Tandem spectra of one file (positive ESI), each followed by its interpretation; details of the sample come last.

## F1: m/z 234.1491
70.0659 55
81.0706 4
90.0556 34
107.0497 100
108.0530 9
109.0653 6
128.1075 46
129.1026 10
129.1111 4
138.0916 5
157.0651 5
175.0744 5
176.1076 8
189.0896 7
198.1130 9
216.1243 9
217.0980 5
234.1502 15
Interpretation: Ion formula C14H20NO2+; adduct and structure open. It comes off at 114 s.
Assigned peaks: 70.0659 C4H8N+ | 81.0706 C6H9+ | 90.0556 C3H8NO2+ | 107.0497 C7H7O+ | 109.0653 C7H9O+ | 128.1075 C7H14NO+ | 138.0916 C8H12NO+ (C6H8O lost) | 157.0651 C11H9O+ (C3H11NO lost) | 176.1076 C11H14NO+ (C3H6O lost) | 234.1502 precursor

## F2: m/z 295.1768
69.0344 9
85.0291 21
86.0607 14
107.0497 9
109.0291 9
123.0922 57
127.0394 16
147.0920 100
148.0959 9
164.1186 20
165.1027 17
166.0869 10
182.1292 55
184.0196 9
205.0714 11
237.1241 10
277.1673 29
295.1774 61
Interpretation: Formula only (level 4): C14H22N4O3, [M+H]+. It comes off at 114 s.
Assigned peaks: 69.0344 C4H5O+ | 85.0291 C4H5O2+ | 86.0607 C4H8NO+ | 107.0497 C7H7O+ | 109.0291 C6H5O2+ | 123.0922 C7H11N2+ | 127.0394 C6H7O3+ | 147.0920 C9H11N2+ | 164.1186 C9H14N3+ | 165.1027 C9H13N2O+ | 166.0869 C9H12NO2+ | 182.1292 C9H16N3O+ | 237.1241 C12H17N2O3+ (C2H6N2 lost) | 277.1673 C14H21N4O2+ (H2O lost) | 295.1774 precursor

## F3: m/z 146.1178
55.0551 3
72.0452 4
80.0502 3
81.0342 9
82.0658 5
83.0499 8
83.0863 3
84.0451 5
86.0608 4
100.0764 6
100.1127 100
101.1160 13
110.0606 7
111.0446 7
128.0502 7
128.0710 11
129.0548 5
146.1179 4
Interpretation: Ion formula C7H16NO2+; adduct and structure open. Class: Carboxylic acids and derivatives. It comes off at 116 s.
Assigned peaks: 72.0452 C3H6NO+ (C4H10O lost) | 82.0658 C5H8N+ (C2H8O2 lost) | 83.0499 C5H7O+ (C2H9NO lost) | 84.0451 C4H6NO+ (C3H10O lost) | 86.0608 C4H8NO+ (C3H8O lost) | 100.0764 C5H10NO+ (C2H6O lost) | 100.1127 C6H14N+ (CH2O2 lost) | 146.1179 precursor

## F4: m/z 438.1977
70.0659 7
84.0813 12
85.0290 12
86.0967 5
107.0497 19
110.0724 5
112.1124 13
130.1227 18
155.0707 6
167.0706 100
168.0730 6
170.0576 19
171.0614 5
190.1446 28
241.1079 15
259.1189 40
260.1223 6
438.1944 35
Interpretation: Ion formula C18H32NO11+; adduct and structure open. It comes off at 120 s.
Assigned peaks: 85.0290 C4H5O2+ | 107.0497 C7H7O+ | 155.0707 C8H11O3+ | 167.0706 C9H11O3+ | 170.0576 C8H10O4+• | 190.1446 C9H20NO3+ | 241.1079 C12H17O5+ | 259.1189 C12H19O6+ | 438.1944 precursor

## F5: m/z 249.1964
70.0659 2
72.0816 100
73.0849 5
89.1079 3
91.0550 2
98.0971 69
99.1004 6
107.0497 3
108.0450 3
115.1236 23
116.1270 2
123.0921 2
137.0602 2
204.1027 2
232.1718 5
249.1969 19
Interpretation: Likely formula C15H24N2O ([M+H]+, ion C15H25N2O+). It comes off at 124 s.
Assigned peaks: 72.0816 C4H10N+ | 98.0971 C6H12N+ | 115.1236 C6H15N2+ | 249.1969 precursor

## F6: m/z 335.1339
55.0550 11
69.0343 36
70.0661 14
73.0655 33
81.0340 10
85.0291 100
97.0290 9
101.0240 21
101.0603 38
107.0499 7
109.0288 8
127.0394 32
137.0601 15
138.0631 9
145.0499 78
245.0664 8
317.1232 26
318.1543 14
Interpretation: Precursor ion composition C14H23O9+; no structure assigned. It comes off at 125 s.
Assigned peaks: 55.0550 C4H7+ | 69.0343 C4H5O+ | 73.0655 C4H9O+ | 81.0340 C5H5O+ | 85.0291 C4H5O2+ | 97.0290 C5H5O2+ | 101.0240 C4H5O3+ | 101.0603 C5H9O2+ | 107.0499 C7H7O+ | 109.0288 C6H5O2+ | 127.0394 C6H7O3+ | 137.0601 C8H9O2+ | 145.0499 C6H9O4+ | 245.0664 C10H13O7+ (C4H10O2 lost)

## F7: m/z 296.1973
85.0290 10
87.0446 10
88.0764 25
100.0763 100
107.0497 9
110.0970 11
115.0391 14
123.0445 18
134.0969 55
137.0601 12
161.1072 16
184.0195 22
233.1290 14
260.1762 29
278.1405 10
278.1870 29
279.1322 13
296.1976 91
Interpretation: Ion formula C15H26N3O3+; adduct and structure open. It comes off at 126 s.
Assigned peaks: 85.0290 C4H5O2+ | 87.0446 C4H7O2+ | 88.0764 C4H10NO+ | 100.0763 C5H10NO+ | 107.0497 C7H7O+ | 110.0970 C7H12N+ | 115.0391 C5H7O3+ | 123.0445 C7H7O2+ | 134.0969 C9H12N+ | 137.0601 C8H9O2+ | 161.1072 C10H13N2+ | 233.1290 C13H17N2O2+ (C2H9NO lost) | 260.1762 C15H22N3O+ (2 H2O lost) | 278.1870 C15H24N3O2+ (H2O lost) | 296.1976 precursor

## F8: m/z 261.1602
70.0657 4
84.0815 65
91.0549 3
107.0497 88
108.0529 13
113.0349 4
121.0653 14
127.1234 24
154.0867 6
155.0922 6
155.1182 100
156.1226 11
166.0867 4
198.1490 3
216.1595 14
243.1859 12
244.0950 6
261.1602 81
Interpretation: Ion formula C15H21N2O2+; adduct and structure open. It comes off at 134 s.
Assigned peaks: 84.0815 C5H10N+ | 107.0497 C7H7O+ | 113.0349 C4H5N2O2+ | 121.0653 C8H9O+ | 127.1234 C7H15N2+ | 154.0867 C8H12NO2+ | 155.1182 C8H15N2O+ | 261.1602 precursor

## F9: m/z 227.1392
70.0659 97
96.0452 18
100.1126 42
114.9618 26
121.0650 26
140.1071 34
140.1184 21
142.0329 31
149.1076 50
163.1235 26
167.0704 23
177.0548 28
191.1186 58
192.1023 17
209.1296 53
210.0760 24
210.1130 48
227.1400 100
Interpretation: Likely formula C11H18N2O3 ([M+H]+, ion C11H19N2O3+). It comes off at 139 s.
Assigned peaks: 70.0659 C4H8N+ | 96.0452 C5H6NO+ | 100.1126 C6H14N+ | 121.0650 C8H9O+ | 140.1071 C8H14NO+ (C3H5NO2 lost) | 149.1076 C9H13N2+ (C2H6O3 lost) | 163.1235 C10H15N2+ (CH2O2 + H2O lost) | 167.0704 C9H11O3+ (C2H8N2 lost) | 191.1186 C11H15N2O+ (2 H2O lost) | 192.1023 C11H14NO2+ (H2O + NH3 lost) | 209.1296 C11H17N2O2+ (H2O lost) | 210.1130 C11H16NO3+ (NH3 lost) | 227.1400 precursor

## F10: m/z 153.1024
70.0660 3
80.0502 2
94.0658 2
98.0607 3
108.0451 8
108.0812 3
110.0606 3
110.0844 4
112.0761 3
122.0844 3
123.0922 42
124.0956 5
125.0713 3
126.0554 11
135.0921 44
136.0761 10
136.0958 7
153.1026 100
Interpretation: Likely formula C8H12N2O ([M+H]+, ion C8H13N2O+). It comes off at 141 s.
Assigned peaks: 70.0660 C4H8N+ (C4H5NO lost) | 80.0502 C5H6N+ (C3H7NO lost) | 94.0658 C6H8N+ (C2H5NO lost) | 98.0607 C5H8NO+ (C3H5N lost) | 108.0451 C6H6NO+ (C2H7N lost) | 108.0812 C7H10N+ (CH3NO lost) | 110.0606 C6H8NO+ (C2H5N lost) | 112.0761 C6H10NO+ (C2H3N lost) | 123.0922 C7H11N2+ (CH2O lost) | 125.0713 C6H9N2O+ (C2H4 lost) | 135.0921 C8H11N2+ (H2O lost) | 136.0761 C8H10NO+ (NH3 lost) | 153.1026 precursor
Chance of each structure for C8H12N2O [M+H]+: 30% 2-(3,6-dimethylpyrazin-2-yl)ethanol, Cc1cnc(C)c(CCO)n1 | 7% 2-(5,6-dimethylpyrazin-2-yl)ethanol, Cc1ncc(CCO)nc1C | 6% Cc1cnc(CCO)c(C)n1 (in silico) | 57% something else

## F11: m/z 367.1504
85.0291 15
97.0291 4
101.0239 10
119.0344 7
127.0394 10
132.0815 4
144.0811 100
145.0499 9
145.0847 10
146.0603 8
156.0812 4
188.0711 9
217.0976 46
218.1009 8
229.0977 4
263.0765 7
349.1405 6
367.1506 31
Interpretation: Likely formula C17H22N2O7 ([M+H]+, ion C17H23N2O7+). It comes off at 143 s.
Assigned peaks: 85.0291 C4H5O2+ | 97.0291 C5H5O2+ | 101.0239 C4H5O3+ | 119.0344 C4H7O4+ | 127.0394 C6H7O3+ | 132.0815 C9H10N+ | 144.0811 C10H10N+ | 145.0499 C6H9O4+ | 146.0603 C9H8NO+ | 188.0711 C11H10NO2+ | 217.0976 C12H13N2O2+ | 349.1405 C17H21N2O6+ (H2O lost) | 367.1506 precursor

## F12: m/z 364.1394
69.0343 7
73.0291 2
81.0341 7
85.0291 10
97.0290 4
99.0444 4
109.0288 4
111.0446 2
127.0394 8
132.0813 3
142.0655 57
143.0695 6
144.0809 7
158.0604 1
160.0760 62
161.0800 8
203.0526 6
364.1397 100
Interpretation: Likely formula C18H21NO7 ([M+H]+, ion C18H22NO7+). It comes off at 148 s.
Assigned peaks: 69.0343 C4H5O+ | 81.0341 C5H5O+ | 85.0291 C4H5O2+ | 97.0290 C5H5O2+ | 99.0444 C5H7O2+ | 109.0288 C6H5O2+ | 127.0394 C6H7O3+ | 132.0813 C9H10N+ | 142.0655 C10H8N+ | 144.0809 C10H10N+ | 160.0760 C10H10NO+ | 364.1397 precursor
Chance of each structure for C18H21NO7 [M+H]+: 8% CC(=O)OCC1OC(OCc2cnc3ccccc3c2)C(O)C(O)C1O (in silico) | 3% CC(=O)OCC1OC(OCc2ccc3cccnc3c2)C(O)C(O)C1O (in silico) | 89% something else

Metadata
Organism: Cyrtopodium glutiniferum
MS platform: Q Exactive Plus
Preparation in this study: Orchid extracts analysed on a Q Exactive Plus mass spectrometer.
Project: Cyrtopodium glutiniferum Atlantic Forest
